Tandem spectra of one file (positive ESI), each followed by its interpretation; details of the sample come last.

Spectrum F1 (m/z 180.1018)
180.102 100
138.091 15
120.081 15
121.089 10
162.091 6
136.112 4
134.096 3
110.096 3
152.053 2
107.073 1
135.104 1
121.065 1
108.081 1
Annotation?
Composition C10H14NO2+; not identified further. RT 184 s.
Peaks:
- 110.096: C7H12N+ loss of C3H2O2
- 120.081: C8H10N+ loss of C2H4O2
- 121.089: C8H11N+•
- 134.096: C9H12N+ loss of CH2O2
- 136.112: C9H14N+ loss of CO2
- 138.091: C8H12NO+ loss of C2H2O
- 162.091: C10H12NO+ loss of H2O
- 180.102: precursor

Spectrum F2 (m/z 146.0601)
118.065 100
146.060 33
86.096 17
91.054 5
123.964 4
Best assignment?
Composition C9H8NO+; not identified further. RT 185 s.
Peaks:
- 91.054: C7H7+ loss of C2HNO
- 118.065: C8H8N+ loss of CO
- 146.060: precursor

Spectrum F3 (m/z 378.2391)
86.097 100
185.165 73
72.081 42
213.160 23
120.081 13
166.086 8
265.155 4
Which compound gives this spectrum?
Likely formula C20H31N3O4 ([M+H]+, ion C20H32N3O4+). Likely class: Polypeptides. RT 185 s.
Peaks:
- 72.081: C4H10N+
- 86.097: C5H12N+
- 120.081: C8H10N+
- 166.086: C9H12NO2+
- 185.165: C10H21N2O+ loss of C10H11NO3
- 213.160: C11H21N2O2+ loss of C9H11NO2
- 265.155: C14H21N2O3+ loss of C6H11NO
Ranked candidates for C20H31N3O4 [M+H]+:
- 0.44 Ile-Val-Phe, CCC(C)C(N)C(=O)NC(C(=O)NC(Cc1ccccc1)C(=O)O)C(C)C
- 0.04 Leu-Val-Phe, CC(C)CC(N)C(=O)NC(C(=O)NC(Cc1ccccc1)C(=O)O)C(C)C
- 0.03 Val-Ile-Phe, CCC(C)C(NC(=O)C(N)C(C)C)C(=O)NC(Cc1ccccc1)C(=O)O
- 0.49 not listed

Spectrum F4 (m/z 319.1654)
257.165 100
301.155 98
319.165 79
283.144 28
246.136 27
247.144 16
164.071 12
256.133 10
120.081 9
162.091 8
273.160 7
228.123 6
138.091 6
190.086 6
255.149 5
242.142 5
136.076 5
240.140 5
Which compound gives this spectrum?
Likely formula C17H22N2O4 ([M+H]+, ion C17H23N2O4+). RT 186 s.
Peaks:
- 120.081: C8H10N+ loss of C9H13NO4
- 136.076: C8H10NO+ loss of C9H13NO3
- 138.091: C8H12NO+ loss of C9H11NO3
- 162.091: C10H12NO+ loss of C7H11NO3
- 164.071: C9H10NO2+ loss of C8H13NO2
- 190.086: C11H12NO2+ loss of C6H11NO2
- 228.123: C11H18NO4+ loss of C6H5N
- 246.136: C14H18N2O2+•
- 247.144: C14H19N2O2+ loss of C3H4O2
- 255.149: C16H19N2O+ loss of CH2O2 + H2O
- 256.133: C16H18NO2+ loss of CH5NO2
- 257.165: C16H21N2O+ loss of CH2O3
- 273.160: C16H21N2O2+ loss of CH2O2
- 283.144: C17H19N2O2+ loss of 2 H2O
- 301.155: C17H21N2O3+ loss of H2O
- 319.165: precursor

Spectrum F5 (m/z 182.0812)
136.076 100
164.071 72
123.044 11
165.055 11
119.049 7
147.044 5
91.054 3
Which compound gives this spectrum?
C9H11NO3, [M+H]+: Tyrosine or an isomer (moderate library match). NC(Cc1ccc(O)cc1)C(=O)O. Belongs to Organic acids and derivatives > Carboxylic acids and derivatives. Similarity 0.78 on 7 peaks. RT 188 s.
Peaks:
- 91.054: C7H7+ loss of C2H5NO3
- 119.049: C8H7O+ loss of CH5NO2
- 123.044: C7H7O2+ loss of C2H5NO
- 136.076: C8H10NO+ loss of CH2O2
- 147.044: C9H7O2+ loss of H2O + NH3
- 165.055: C9H9O3+ loss of NH3

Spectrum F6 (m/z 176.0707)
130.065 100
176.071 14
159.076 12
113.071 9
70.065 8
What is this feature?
Likely formula C10H9NO2 ([M+H]+, ion C10H10NO2+). RT 195 s.
Peaks:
- 130.065: C9H8N+ loss of CH2O2
- 176.071: precursor
Ranked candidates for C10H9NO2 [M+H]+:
- 0.30 Indole-3-acetic acid, O=C(O)Cc1c[nH]c2ccccc12
- 0.70 not listed

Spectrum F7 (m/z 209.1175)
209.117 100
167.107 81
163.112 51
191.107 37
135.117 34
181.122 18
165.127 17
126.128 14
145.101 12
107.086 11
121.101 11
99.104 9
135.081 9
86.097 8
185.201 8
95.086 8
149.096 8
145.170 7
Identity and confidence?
C12H17O3+ fits the precursor and fragments; [M+H]+ of C12H16O3. Structure not assigned. RT 196 s.
Peaks:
- 95.086: C7H11+ loss of C5H6O3
- 107.086: C8H11+ loss of C4H6O3
- 121.101: C9H13+ loss of C3H4O3
- 135.081: C9H11O+ loss of C3H6O2
- 135.117: C10H15+ loss of C2H2O3
- 145.101: C11H13+ loss of CH2O2 + H2O
- 149.096: C10H13O+ loss of C2H4O2
- 163.112: C11H15O+ loss of CH2O2
- 165.127: C11H17O+ loss of CO2
- 167.107: C10H15O2+ loss of C2H2O
- 181.122: C11H17O2+ loss of CO
- 191.107: C12H15O2+ loss of H2O
- 209.117: precursor

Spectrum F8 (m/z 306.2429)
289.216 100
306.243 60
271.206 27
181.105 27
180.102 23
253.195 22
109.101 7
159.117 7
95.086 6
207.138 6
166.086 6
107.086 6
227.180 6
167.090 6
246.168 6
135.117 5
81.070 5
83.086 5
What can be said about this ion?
Composition C19H32NO2+; not identified further. RT 199 s.
Peaks:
- 81.070: C6H9+
- 83.086: C6H11+
- 95.086: C7H11+
- 107.086: C8H11+ loss of C11H21NO2
- 109.101: C8H13+ loss of C11H19NO2
- 135.117: C10H15+ loss of C9H17NO2
- 159.117: C12H15+ loss of C7H17NO2
- 166.086: C9H12NO2+ loss of C10H20
- 180.102: C10H14NO2+ loss of C9H18
- 207.138: C13H19O2+ loss of C6H13N
- 227.180: C17H23+ loss of C2H9NO2
- 253.195: C19H25+ loss of 2 H2O + NH3
- 271.206: C19H27O+ loss of H2O + NH3
- 289.216: C19H29O2+ loss of NH3
- 306.243: precursor

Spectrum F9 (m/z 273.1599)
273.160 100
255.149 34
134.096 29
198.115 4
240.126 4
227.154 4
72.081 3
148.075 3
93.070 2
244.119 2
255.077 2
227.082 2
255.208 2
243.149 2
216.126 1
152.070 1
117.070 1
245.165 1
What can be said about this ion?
Composition C16H21N2O2+; not identified further. RT 199 s.
Peaks:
- 72.081: C4H10N+
- 93.070: C7H9+ loss of C9H12N2O2
- 117.070: C9H9+ loss of C7H12N2O2
- 134.096: C9H12N+ loss of C7H9NO2
- 148.075: C9H10NO+ loss of C7H11NO
- 152.070: C8H10NO2+ loss of C8H11N
- 198.115: C13H14N2+•
- 227.154: C15H19N2+ loss of CH2O2
- 240.126: C15H16N2O+•
- 243.149: C15H19N2O+ loss of CH2O
- 245.165: C15H21N2O+ loss of CO
- 255.149: C16H19N2O+ loss of H2O
- 273.160: precursor

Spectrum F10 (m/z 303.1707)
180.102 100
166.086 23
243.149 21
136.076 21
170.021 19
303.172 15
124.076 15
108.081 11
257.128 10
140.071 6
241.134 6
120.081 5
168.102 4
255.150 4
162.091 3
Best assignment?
Tentative composition C17H23N2O3+. RT 200 s.
Peaks:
- 108.081: C7H10N+ loss of C10H13NO3
- 120.081: C8H10N+ loss of C9H13NO3
- 124.076: C7H10NO+ loss of C10H13NO2
- 136.076: C8H10NO+ loss of C9H13NO2
- 140.071: C7H10NO2+ loss of C10H13NO
- 166.086: C9H12NO2+ loss of C8H11NO
- 168.102: C9H14NO2+ loss of C8H9NO
- 180.102: C10H14NO2+ loss of C7H9NO
- 241.134: C15H17N2O+ loss of C2H6O2
- 243.149: C15H19N2O+ loss of C2H4O2
- 257.128: C15H17N2O2+ loss of C2H6O
- 303.172: precursor
Ranked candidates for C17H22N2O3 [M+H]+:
- 0.08 CCOC(=O)c1[nH]c(C)c(CNc2cccc(OC)c2)c1C
- 0.06 CCCn1c(C)cc(=O)c(O)c1CNc1ccc(OC)cc1
- 0.86 not listed

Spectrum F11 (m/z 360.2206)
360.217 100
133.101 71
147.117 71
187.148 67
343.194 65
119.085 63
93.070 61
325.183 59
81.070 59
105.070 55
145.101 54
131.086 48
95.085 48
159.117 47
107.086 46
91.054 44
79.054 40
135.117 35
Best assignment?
Unknown. RT 208 s.

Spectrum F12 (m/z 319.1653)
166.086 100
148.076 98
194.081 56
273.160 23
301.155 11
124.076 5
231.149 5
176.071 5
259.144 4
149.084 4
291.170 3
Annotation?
Likely formula C17H22N2O4 ([M+H]+, ion C17H23N2O4+). RT 212 s.
Peaks:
- 124.076: C7H10NO+ loss of C10H13NO3
- 148.076: C9H10NO+ loss of C8H13NO3
- 166.086: C9H12NO2+ loss of C8H11NO2
- 176.071: C10H10NO2+ loss of C7H13NO2
- 194.081: C10H12NO3+ loss of C7H11NO
- 231.149: C14H19N2O+ loss of C3H4O3
- 273.160: C16H21N2O2+ loss of CH2O2
- 301.155: C17H21N2O3+ loss of H2O

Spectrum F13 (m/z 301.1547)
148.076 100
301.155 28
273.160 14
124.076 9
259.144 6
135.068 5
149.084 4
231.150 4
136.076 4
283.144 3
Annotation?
Composition C17H21N2O3+; not identified further. RT 213 s.
Peaks:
- 124.076: C7H10NO+ loss of C10H11NO2
- 148.076: C9H10NO+ loss of C8H11NO2
- 259.144: C15H19N2O2+ loss of C2H2O
- 273.160: C16H21N2O2+ loss of CO
- 301.155: precursor

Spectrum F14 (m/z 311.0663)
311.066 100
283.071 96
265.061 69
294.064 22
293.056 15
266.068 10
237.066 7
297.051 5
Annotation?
Likely formula C16H10N2O5 ([M+H]+, ion C16H11N2O5+). RT 215 s.
Peaks:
- 237.066: C14H9N2O2+ loss of C2H2O3
- 265.061: C15H9N2O3+ loss of CH2O2
- 266.068: C15H10N2O3+•
- 283.071: C15H11N2O4+ loss of CO
- 293.056: C16H9N2O4+ loss of H2O
- 294.064: C16H10N2O4+•
- 297.051: C15H9N2O5+ loss of CH2
- 311.066: precursor

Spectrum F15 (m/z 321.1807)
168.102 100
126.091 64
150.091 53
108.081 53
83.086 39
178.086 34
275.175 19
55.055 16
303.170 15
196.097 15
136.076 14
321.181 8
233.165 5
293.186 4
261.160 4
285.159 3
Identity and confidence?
Likely formula C17H24N2O4 ([M+H]+, ion C17H25N2O4+). RT 221 s.
Peaks:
- 55.055: C4H7+
- 83.086: C6H11+
- 108.081: C7H10N+
- 126.091: C7H12NO+ loss of C10H13NO3
- 136.076: C8H10NO+ loss of C9H15NO3
- 150.091: C9H12NO+ loss of C8H13NO3
- 168.102: C9H14NO2+ loss of C8H11NO2
- 178.086: C10H12NO2+ loss of C7H13NO2
- 196.097: C10H14NO3+ loss of C7H11NO
- 233.165: C14H21N2O+ loss of C3H4O3
- 275.175: C16H23N2O2+ loss of CH2O2
- 303.170: C17H23N2O3+ loss of H2O
- 321.181: precursor

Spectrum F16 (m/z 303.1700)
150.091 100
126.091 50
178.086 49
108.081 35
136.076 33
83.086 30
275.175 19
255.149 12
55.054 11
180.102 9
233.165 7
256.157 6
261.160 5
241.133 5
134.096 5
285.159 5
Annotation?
Composition C17H23N2O3+; not identified further. RT 222 s.
Peaks:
- 55.054: C4H7+
- 83.086: C6H11+
- 108.081: C7H10N+ loss of C10H13NO3
- 126.091: C7H12NO+ loss of C10H11NO2
- 134.096: C9H12N+ loss of C8H11NO3
- 136.076: C8H10NO+ loss of C9H13NO2
- 150.091: C9H12NO+ loss of C8H11NO2
- 178.086: C10H12NO2+ loss of C7H11NO
- 180.102: C10H14NO2+ loss of C7H9NO
- 233.165: C14H21N2O+ loss of C3H2O2
- 241.133: C15H17N2O+ loss of C2H6O2
- 255.149: C16H19N2O+ loss of CH4O2
- 261.160: C15H21N2O2+ loss of C2H2O
- 275.175: C16H23N2O2+ loss of CO
- 285.159: C17H21N2O2+ loss of H2O

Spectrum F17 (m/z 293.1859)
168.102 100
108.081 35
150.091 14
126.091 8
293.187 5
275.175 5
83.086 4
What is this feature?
Composition C16H25N2O3+; not identified further. RT 222 s.
Peaks:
- 83.086: C6H11+
- 108.081: C7H10N+ loss of C9H15NO3
- 126.091: C7H12NO+ loss of C9H13NO2
- 150.091: C9H12NO+ loss of C7H13NO2
- 168.102: C9H14NO2+ loss of C7H11NO
- 275.175: C16H23N2O2+ loss of H2O
- 293.187: precursor

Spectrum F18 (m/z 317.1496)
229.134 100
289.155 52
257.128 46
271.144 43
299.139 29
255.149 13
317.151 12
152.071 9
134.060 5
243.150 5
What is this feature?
Likely formula C17H20N2O4 ([M+H]+, ion C17H21N2O4+). RT 225 s.
Peaks:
- 134.060: C8H8NO+ loss of C9H13NO3
- 152.071: C8H10NO2+ loss of C9H11NO2
- 229.134: C14H17N2O+ loss of C3H4O3
- 243.150: C15H19N2O+ loss of C2H2O3
- 255.149: C16H19N2O+ loss of CH2O3
- 257.128: C15H17N2O2+ loss of C2H4O2
- 271.144: C16H19N2O2+ loss of CH2O2
- 289.155: C16H21N2O3+ loss of CO
- 299.139: C17H19N2O3+ loss of H2O
- 317.151: precursor
Ranked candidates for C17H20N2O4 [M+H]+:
- 0.11 CCC1=C(C)C(=O)NC1=Cc1[nH]c(C=O)c(CCC(=O)O)c1C (in silico)
- 0.05 CCC1=C(C)C(=Cc2[nH]c(C=O)c(CCC(=O)O)c2C)NC1=O (in silico)
- 0.84 not listed

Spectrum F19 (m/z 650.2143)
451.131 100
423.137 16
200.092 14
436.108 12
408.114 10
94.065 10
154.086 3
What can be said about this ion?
Not annotated. RT 233 s.

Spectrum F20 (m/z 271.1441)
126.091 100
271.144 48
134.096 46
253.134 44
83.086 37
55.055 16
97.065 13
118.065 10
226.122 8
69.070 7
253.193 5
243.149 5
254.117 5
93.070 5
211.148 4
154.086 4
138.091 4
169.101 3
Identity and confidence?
Likely formula C16H18N2O2 ([M+H]+, ion C16H19N2O2+). RT 244 s.
Peaks:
- 55.055: C4H7+
- 69.070: C5H9+
- 83.086: C6H11+ loss of C10H8N2O2
- 93.070: C7H9+ loss of C9H10N2O2
- 97.065: C6H9O+ loss of C10H10N2O
- 118.065: C8H8N+ loss of C8H11NO2
- 126.091: C7H12NO+ loss of C9H7NO
- 134.096: C9H12N+ loss of C7H7NO2
- 138.091: C8H12NO+ loss of C8H7NO
- 154.086: C8H12NO2+ loss of C8H7N
- 226.122: C15H16NO+ loss of CH3NO
- 243.149: C15H19N2O+ loss of CO
- 253.134: C16H17N2O+ loss of H2O
- 254.117: C16H16NO2+ loss of NH3
- 271.144: precursor

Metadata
Source given for the study: environmental samples
Instrument: Q Exactive
Method: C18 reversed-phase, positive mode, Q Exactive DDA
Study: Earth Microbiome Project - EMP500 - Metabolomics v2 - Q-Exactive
